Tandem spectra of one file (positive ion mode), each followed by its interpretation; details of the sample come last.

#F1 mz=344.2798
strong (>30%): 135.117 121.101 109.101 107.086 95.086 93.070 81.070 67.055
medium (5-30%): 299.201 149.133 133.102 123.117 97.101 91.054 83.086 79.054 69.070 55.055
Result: Peaks explained: 135.117 C10H15+, 121.101 C9H13+, 109.101 C8H13+, 95.086 C7H11+, 81.070 C6H9+, 67.055 C5H7+. Ion formula C19H38NO4+; adduct and structure open. Retention 5.3 min.

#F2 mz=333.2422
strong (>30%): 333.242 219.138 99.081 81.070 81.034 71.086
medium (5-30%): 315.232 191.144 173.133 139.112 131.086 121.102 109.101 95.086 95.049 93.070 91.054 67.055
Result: Peaks explained: 81.034 C5H5O+, 71.086 C5H11+. Ion formula C21H33O3+; adduct and structure open. Retention 5.2 min.

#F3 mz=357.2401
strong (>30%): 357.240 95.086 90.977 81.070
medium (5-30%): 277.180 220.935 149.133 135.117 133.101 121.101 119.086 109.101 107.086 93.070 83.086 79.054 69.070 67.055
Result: Ion formula C21H34NaO3+; adduct and structure open. Another ion of the same compound would help confirm this. Retention 5.3 min.
